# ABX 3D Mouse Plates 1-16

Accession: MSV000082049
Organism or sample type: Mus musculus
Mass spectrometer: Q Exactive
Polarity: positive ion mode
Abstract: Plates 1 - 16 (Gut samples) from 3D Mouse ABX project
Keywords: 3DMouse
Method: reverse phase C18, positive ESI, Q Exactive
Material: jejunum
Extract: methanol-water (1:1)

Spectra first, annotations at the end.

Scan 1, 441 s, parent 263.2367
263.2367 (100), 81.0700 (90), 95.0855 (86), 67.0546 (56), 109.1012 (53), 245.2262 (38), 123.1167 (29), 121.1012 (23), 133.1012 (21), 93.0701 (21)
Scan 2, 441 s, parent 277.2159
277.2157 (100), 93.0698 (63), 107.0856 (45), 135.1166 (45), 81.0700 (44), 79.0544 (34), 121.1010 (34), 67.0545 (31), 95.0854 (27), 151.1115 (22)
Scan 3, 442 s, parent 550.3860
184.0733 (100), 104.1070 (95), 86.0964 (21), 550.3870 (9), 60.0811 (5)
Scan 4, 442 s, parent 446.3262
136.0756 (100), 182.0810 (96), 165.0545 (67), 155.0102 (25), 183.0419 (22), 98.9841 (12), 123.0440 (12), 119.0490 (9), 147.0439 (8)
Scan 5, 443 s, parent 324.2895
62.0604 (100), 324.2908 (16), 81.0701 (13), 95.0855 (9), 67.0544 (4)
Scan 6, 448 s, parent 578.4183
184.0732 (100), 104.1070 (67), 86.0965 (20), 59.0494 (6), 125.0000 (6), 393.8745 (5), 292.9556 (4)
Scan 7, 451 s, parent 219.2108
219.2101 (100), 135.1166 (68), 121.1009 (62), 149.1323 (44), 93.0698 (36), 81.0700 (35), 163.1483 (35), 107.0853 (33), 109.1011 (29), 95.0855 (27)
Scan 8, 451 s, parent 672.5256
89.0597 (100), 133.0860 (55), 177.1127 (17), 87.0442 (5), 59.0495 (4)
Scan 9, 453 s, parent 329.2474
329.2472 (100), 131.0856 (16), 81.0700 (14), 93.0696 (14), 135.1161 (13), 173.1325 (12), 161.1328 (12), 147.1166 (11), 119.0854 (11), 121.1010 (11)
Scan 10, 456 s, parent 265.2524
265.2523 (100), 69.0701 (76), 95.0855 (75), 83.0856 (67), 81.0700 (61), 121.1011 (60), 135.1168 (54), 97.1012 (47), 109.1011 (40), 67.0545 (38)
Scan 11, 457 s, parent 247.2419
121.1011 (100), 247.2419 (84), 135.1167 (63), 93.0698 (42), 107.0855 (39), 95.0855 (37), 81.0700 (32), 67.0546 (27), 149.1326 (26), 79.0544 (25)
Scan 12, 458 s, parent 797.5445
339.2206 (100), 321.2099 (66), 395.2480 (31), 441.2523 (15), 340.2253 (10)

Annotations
1 (263.2367): Fragments: 95.0855 C7H11+, 81.0700 C6H9+, 67.0546 C5H7+. The ion is C18H31O+. Class: Fatty Acyls.
2 (277.2159): The ion is C18H29O2+. Possibly formed in the source.
3 (550.3860): Peaks explained: 184.0733 C5H15NO4P+, 104.1070 C5H14NO+. [M+H]+ of LPC 20:1, C28H56NO7P (rule-based lipid annotation).
4 (446.3262): Main product ions: 182.0810 C9H12NO3+, 165.0545 C9H9O3+, 147.0439 C9H7O2+, 136.0756 C8H10NO+, 123.0440 C7H7O2+, 119.0490 C8H7O+. The ion is C27H44NO4+. Class: Carboxylic acids and derivatives.
5 (324.2895): Fragments: 81.0701 C6H9+, 62.0604 C2H8NO+. [M+H]+ of NAE 18:2, C20H37NO2.
6 (578.4183): Fragments: 184.0732 C5H15NO4P+, 104.1070 C5H14NO+. [M+H]+ of LPC 22:1, C30H60NO7P (rule-based lipid annotation). The chain is known only by its carbons and double bonds.
7 (219.2108): Fragments: 149.1323 C11H17+, 135.1166 C10H15+, 121.1009 C9H13+, 93.0698 C7H9+. The ion is C16H27+.
8 (672.5256): Fragment formulas: 177.1127 C8H17O4+, 133.0860 C6H13O3+, 89.0597 C4H9O2+, 87.0442 C4H7O2+, 59.0495 C3H7O+. C34H74NO11+; most likely C34H70O11 as [M+NH4]+. No structure assigned. Class: Organooxygen compounds.
Chance of each structure for C34H70O11 [M+NH4]+: CCCCCCCCCCCCCCOCCOCCOCCOCCOCCOCCOCCOCCOCCOCCO: 0.28; CCCCCCCCCCCCC(C)OCCOCCOCCOCCOCCOCCOCCOCCOCCOCCO (in silico): 0.05; something else: 0.67
9 (329.2474): The ion is C22H33O2+.
10 (265.2524): Main product ions: 95.0855 C7H11+, 83.0856 C6H11+, 69.0701 C5H9+. The ion is C18H33O+. Class: Fatty Acyls.
11 (247.2419): The ion is C18H31+.
12 (797.5445): Unassigned.
